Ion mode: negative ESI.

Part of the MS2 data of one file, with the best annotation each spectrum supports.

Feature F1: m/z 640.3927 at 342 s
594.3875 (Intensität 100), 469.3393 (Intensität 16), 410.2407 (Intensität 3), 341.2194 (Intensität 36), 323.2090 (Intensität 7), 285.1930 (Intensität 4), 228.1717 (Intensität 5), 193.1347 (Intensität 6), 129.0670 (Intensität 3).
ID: Ion formula C31H54N5O9-; adduct and structure open. Class: Peptidomimetics. Confidence 1.00.
Fragment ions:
- 193.1347 C11H17N2O-
- 228.1717 C11H22N3O2-
- 285.1930 C13H25N4O3-
- 323.2090 C16H27N4O3-
- 341.2194 C16H29N4O4-
- 594.3875 C30H52N5O7- (CH2O2 lost)

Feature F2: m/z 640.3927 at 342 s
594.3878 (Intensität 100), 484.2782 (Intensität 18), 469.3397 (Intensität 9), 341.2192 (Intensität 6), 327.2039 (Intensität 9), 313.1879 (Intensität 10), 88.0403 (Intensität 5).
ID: Ion formula C31H54N5O9-; adduct and structure open. Class: Peptidomimetics. Confidence 0.99.
Fragment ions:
- 88.0403 C3H6NO2-
- 327.2039 C15H27N4O4-
- 484.2782 C22H38N5O7-
- 594.3878 C30H52N5O7- (CH2O2 lost)

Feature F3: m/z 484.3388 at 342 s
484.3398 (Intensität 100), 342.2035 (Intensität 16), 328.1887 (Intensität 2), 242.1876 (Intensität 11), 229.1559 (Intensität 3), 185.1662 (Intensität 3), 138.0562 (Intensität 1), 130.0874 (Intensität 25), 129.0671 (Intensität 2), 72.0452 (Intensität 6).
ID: Likely formula C25H47N3O6 ([M-H]-, ion C25H46N3O6-). Confidence 0.98.
Fragment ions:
- 72.0452 C3H6NO-
- 129.0671 C5H9N2O2-
- 130.0874 C6H12NO2-
- 138.0562 C7H8NO2-
- 185.1662 C10H21N2O-
- 229.1559 C11H21N2O3-
- 242.1876 C12H24N3O2-
- 328.1887 C15H26N3O5-
- 342.2035 C16H28N3O5-
- 484.3398 C25H46N3O6- precursor

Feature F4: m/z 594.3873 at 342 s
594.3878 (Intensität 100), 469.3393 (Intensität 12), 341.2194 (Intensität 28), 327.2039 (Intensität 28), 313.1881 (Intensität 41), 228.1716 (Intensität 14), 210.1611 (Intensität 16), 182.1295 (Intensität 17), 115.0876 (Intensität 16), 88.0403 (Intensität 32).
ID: Ion formula C30H52N5O7-; adduct and structure open. Class: Peptidomimetics. Confidence 0.99.
Fragment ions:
- 88.0403 C3H6NO2-
- 115.0876 C5H11N2O-
- 182.1295 C9H16N3O-
- 210.1611 C11H20N3O-
- 228.1716 C11H22N3O2-
- 313.1881 C14H25N4O4-
- 327.2039 C15H27N4O4-
- 341.2194 C16H29N4O4-
- 469.3393 C24H45N4O5-
- 594.3878 C30H52N5O7- precursor

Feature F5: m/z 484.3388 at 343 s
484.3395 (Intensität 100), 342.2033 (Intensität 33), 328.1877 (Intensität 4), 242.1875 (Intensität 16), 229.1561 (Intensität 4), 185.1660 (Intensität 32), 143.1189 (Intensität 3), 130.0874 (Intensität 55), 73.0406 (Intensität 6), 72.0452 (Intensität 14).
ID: Likely formula C25H47N3O6 ([M-H]-, ion C25H46N3O6-). Confidence 0.96.
Fragment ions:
- 72.0452 C3H6NO-
- 73.0406 C2H5N2O-
- 130.0874 C6H12NO2-
- 143.1189 C7H15N2O-
- 185.1660 C10H21N2O-
- 229.1561 C11H21N2O3-
- 242.1875 C12H24N3O2-
- 328.1877 C15H26N3O5-
- 342.2033 C16H28N3O5-
- 484.3395 C25H46N3O6- precursor

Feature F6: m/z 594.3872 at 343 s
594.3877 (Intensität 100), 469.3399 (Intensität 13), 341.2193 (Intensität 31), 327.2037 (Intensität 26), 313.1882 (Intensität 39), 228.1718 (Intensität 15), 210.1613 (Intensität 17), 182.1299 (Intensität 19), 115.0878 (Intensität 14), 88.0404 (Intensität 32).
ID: Likely formula C30H53N5O7 ([M-H]-, ion C30H52N5O7-). Class: Peptidomimetics. Confidence 0.98.
Chance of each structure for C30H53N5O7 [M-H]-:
- emericellamide C, CCCCCCCC1OC(=O)C(C)NC(=O)C(C)NC(=O)C(CC(C)C)NC(=O)C(C(C)C)NC(=O)CNC(=O)C1C 0.05
- emericellamide D, CCCCCCC(C)C1CC(=O)NCC(=O)NC(C(C)C)C(=O)NC(CC(C)C)C(=O)NC(C)C(=O)NC(C)C(=O)O1 0.03
- CCCCCCCCC1CC(=O)NCC(=O)NC(C(C)C)C(=O)NC(CC(C)C)C(=O)NC(C)C(=O)NC(C)C(=O)O1 (in silico) 0.03
- something else 0.89
Fragment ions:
- 88.0404 C3H6NO2-
- 115.0878 C5H11N2O-
- 182.1299 C9H16N3O-
- 210.1613 C11H20N3O-
- 228.1718 C11H22N3O2-
- 313.1882 C14H25N4O4-
- 327.2037 C15H27N4O4-
- 341.2193 C16H29N4O4-
- 469.3399 C24H45N4O5-
- 594.3877 C30H52N5O7- precursor

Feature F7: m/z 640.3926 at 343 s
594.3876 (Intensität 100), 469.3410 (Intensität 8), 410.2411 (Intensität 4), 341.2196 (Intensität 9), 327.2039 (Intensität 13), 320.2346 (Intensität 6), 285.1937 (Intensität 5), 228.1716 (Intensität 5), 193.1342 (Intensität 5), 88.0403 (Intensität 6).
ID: Ion formula C31H54N5O9-; adduct and structure open. Class: Peptidomimetics. Confidence 1.00.
Fragment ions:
- 88.0403 C3H6NO2-
- 193.1342 C11H17N2O-
- 228.1716 C11H22N3O2-
- 285.1937 C13H25N4O3-
- 320.2346 C18H30N3O2-
- 327.2039 C15H27N4O4-
- 341.2196 C16H29N4O4-
- 594.3876 C30H52N5O7- (CH2O2 lost)

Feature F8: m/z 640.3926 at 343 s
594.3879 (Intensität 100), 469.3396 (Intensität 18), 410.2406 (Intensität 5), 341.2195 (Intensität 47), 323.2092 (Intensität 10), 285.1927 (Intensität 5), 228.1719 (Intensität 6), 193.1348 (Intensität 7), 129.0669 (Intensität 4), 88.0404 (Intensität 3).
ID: Ion formula C31H54N5O9-; adduct and structure open. Class: Peptidomimetics. Confidence 1.00.
Fragment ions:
- 129.0669 C5H9N2O2-
- 193.1348 C11H17N2O-
- 228.1719 C11H22N3O2-
- 285.1927 C13H25N4O3-
- 323.2092 C16H27N4O3-
- 341.2195 C16H29N4O4-
- 594.3879 C30H52N5O7- (CH2O2 lost)

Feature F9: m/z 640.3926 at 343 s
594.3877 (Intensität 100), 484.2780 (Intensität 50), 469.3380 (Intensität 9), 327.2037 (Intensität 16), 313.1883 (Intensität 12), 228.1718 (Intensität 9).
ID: Ion formula C31H54N5O9-; adduct and structure open. Class: Peptidomimetics. Confidence 0.99.
Fragment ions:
- 228.1718 C11H22N3O2-
- 313.1883 C14H25N4O4-
- 327.2037 C15H27N4O4-
- 469.3380 C23H49O9-
- 484.2780 C22H38N5O7-
- 594.3877 C30H52N5O7- (CH2O2 lost)

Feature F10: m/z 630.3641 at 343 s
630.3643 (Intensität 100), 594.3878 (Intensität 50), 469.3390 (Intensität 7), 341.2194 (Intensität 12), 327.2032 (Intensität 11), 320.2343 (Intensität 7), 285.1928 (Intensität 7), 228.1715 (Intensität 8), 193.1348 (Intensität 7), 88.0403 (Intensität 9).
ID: Likely formula C30H53N5O7 ([M+Cl]-, ion C30H53ClN5O7-). Class: Peptidomimetics. Confidence 0.98.
Chance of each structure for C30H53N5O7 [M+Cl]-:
- emericellamide D, CCCCCCC(C)C1CC(=O)NCC(=O)NC(C(C)C)C(=O)NC(CC(C)C)C(=O)NC(C)C(=O)NC(C)C(=O)O1 0.14
- emericellamide C, CCCCCCCC1OC(=O)C(C)NC(=O)C(C)NC(=O)C(CC(C)C)NC(=O)C(C(C)C)NC(=O)CNC(=O)C1C 0.11
- CCCCCCCCC1CC(=O)NCC(=O)NC(C(C)C)C(=O)NC(CC(C)C)C(=O)NC(C)C(=O)NC(C)C(=O)O1 (in silico) 0.09
- CCCCCCC(C)C1OC(=O)CNC(=O)C(C)NC(=O)C(CC(C)C)NC(=O)C(C(C)C)NC(=O)CNC(=O)C1C 0.04
- something else 0.62
Fragment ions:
- 88.0403 C3H6NO2-
- 193.1348 C11H17N2O-
- 228.1715 C11H22N3O2-
- 285.1928 C13H25N4O3-
- 320.2343 C18H30N3O2-
- 327.2032 C15H27N4O4-
- 341.2194 C16H29N4O4-
- 469.3390 C24H45N4O5-
- 594.3878 C30H52N5O7- (HCl lost)
- 630.3643 C30H53ClN5O7- precursor

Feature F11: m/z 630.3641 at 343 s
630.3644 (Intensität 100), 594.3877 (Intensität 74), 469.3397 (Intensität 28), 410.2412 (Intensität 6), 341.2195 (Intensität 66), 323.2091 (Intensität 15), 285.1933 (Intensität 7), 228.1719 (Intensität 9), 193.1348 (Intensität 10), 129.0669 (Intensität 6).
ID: Likely formula C30H53N5O7 ([M+Cl]-, ion C30H53ClN5O7-). Class: Peptidomimetics. Confidence 0.95.
Chance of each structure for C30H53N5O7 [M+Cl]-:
- emericellamide D, CCCCCCC(C)C1CC(=O)NCC(=O)NC(C(C)C)C(=O)NC(CC(C)C)C(=O)NC(C)C(=O)NC(C)C(=O)O1 0.14
- emericellamide C, CCCCCCCC1OC(=O)C(C)NC(=O)C(C)NC(=O)C(CC(C)C)NC(=O)C(C(C)C)NC(=O)CNC(=O)C1C 0.11
- CCCCCCCCC1CC(=O)NCC(=O)NC(C(C)C)C(=O)NC(CC(C)C)C(=O)NC(C)C(=O)NC(C)C(=O)O1 (in silico) 0.09
- CCCCCCC(C)C1OC(=O)CNC(=O)C(C)NC(=O)C(CC(C)C)NC(=O)C(C(C)C)NC(=O)CNC(=O)C1C 0.04
- something else 0.62
Fragment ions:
- 129.0669 C5H9N2O2-
- 193.1348 C11H17N2O-
- 228.1719 C11H22N3O2-
- 285.1933 C13H25N4O3-
- 323.2091 C16H27N4O3-
- 341.2195 C16H29N4O4-
- 410.2412 C19H32N5O5-
- 469.3397 C24H45N4O5-
- 594.3877 C30H52N5O7- (HCl lost)
- 630.3644 C30H53ClN5O7- precursor

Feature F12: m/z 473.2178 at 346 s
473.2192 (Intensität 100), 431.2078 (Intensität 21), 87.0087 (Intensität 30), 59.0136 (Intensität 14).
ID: Ion formula C26H33O8-; adduct and structure open. Confidence 0.99.
Fragment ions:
- 59.0136 C2H3O2-
- 87.0087 C3H3O3-
- 431.2078 C24H31O7- (C2H2O lost)
- 473.2192 C26H33O8- precursor

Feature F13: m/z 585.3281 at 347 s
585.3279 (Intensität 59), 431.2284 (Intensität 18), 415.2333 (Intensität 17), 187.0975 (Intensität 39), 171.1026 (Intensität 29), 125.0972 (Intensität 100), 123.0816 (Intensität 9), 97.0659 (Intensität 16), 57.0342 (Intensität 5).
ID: Ion formula C30H49O11-; adduct and structure open. Class: Glycerolipids. Confidence 0.98.
Fragment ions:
- 57.0342 C3H5O-
- 97.0659 C6H9O-
- 123.0816 C8H11O-
- 125.0972 C8H13O-
- 171.1026 C9H15O3-
- 187.0975 C9H15O4-
- 415.2333 C21H35O8-
- 431.2284 C21H35O9-
- 585.3279 C30H49O11- precursor

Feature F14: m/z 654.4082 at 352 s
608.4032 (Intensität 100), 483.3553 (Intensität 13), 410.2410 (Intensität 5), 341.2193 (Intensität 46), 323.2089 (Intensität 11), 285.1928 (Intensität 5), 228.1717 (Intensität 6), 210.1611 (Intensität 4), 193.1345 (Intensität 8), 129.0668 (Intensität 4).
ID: Ion formula C32H56N5O9-; adduct and structure open. Class: Peptidomimetics. Confidence 1.00.
Fragment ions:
- 129.0668 C5H9N2O2-
- 193.1345 C11H17N2O-
- 228.1717 C11H22N3O2-
- 285.1928 C13H25N4O3-
- 323.2089 C16H27N4O3-
- 608.4032 C31H54N5O7- (CH2O2 lost)

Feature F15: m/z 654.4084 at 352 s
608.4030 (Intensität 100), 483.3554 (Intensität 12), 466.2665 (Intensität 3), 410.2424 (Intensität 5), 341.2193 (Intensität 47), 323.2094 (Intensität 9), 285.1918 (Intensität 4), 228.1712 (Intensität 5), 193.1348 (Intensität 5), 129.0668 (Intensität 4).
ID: Ion formula C32H56N5O9-; adduct and structure open. Class: Peptidomimetics. Confidence 1.00.
Fragment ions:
- 193.1348 C11H17N2O-
- 228.1712 C11H22N3O2-
- 323.2094 C16H27N4O3-
- 341.2193 C16H29N4O4-
- 608.4030 C31H54N5O7- (CH2O2 lost)

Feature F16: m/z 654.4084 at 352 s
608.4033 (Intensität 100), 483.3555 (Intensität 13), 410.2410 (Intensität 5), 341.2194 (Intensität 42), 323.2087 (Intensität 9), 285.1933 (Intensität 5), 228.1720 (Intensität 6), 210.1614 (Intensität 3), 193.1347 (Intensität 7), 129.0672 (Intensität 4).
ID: Ion formula C32H56N5O9-; adduct and structure open. Class: Peptidomimetics. Confidence 1.00.
Fragment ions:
- 129.0672 C5H9N2O2-
- 193.1347 C11H17N2O-
- 228.1720 C11H22N3O2-
- 285.1933 C13H25N4O3-
- 323.2087 C16H27N4O3-
- 341.2194 C16H29N4O4-
- 608.4033 C31H54N5O7- (CH2O2 lost)

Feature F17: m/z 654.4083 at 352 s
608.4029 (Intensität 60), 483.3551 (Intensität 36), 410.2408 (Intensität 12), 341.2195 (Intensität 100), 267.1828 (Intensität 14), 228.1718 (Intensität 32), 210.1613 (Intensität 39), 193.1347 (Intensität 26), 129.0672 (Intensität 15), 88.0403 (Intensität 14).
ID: Ion formula C32H56N5O9-; adduct and structure open. Class: Peptidomimetics. Confidence 1.00.
Fragment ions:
- 88.0403 C3H6NO2-
- 129.0672 C5H9N2O2-
- 193.1347 C11H17N2O-
- 210.1613 C11H20N3O-
- 228.1718 C11H22N3O2-
- 267.1828 C13H23N4O2-
- 341.2195 C16H29N4O4-
- 608.4029 C31H54N5O7- (CH2O2 lost)

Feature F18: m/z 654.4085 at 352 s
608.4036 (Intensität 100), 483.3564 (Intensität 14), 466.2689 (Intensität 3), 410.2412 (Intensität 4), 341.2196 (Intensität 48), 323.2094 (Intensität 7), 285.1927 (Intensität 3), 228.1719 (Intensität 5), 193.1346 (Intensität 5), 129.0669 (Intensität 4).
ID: Ion formula C32H56N5O9-; adduct and structure open. Class: Peptidomimetics. Confidence 1.00.
Fragment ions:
- 193.1346 C11H17N2O-
- 228.1719 C11H22N3O2-
- 323.2094 C16H27N4O3-
- 341.2196 C16H29N4O4-
- 410.2412 C19H32N5O5-
- 483.3564 C25H47N4O5-
- 608.4036 C31H54N5O7- (CH2O2 lost)

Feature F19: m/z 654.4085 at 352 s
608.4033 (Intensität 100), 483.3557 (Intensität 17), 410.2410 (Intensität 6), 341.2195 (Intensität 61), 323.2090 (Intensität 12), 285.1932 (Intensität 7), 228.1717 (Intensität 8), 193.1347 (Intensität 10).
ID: Ion formula C32H56N5O9-; adduct and structure open. Class: Peptidomimetics. Confidence 1.00.
Fragment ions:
- 193.1347 C11H17N2O-
- 228.1717 C11H22N3O2-
- 285.1932 C13H25N4O3-
- 323.2090 C16H27N4O3-
- 341.2195 C16H29N4O4-
- 483.3557 C25H47N4O5-
- 608.4033 C31H54N5O7- (CH2O2 lost)

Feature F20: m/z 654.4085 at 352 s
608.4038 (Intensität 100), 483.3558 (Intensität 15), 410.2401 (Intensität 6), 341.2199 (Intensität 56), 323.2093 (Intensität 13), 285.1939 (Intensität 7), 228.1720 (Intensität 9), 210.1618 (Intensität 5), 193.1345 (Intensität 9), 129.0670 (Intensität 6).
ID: Ion formula C32H56N5O9-; adduct and structure open. Class: Peptidomimetics. Confidence 1.00.
Fragment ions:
- 129.0670 C5H9N2O2-
- 193.1345 C11H17N2O-
- 210.1618 C11H20N3O-
- 228.1720 C11H22N3O2-
- 285.1939 C13H25N4O3-
- 323.2093 C16H27N4O3-
- 341.2199 C16H29N4O4-
- 483.3558 C25H47N4O5-
- 608.4038 C31H54N5O7- (CH2O2 lost)
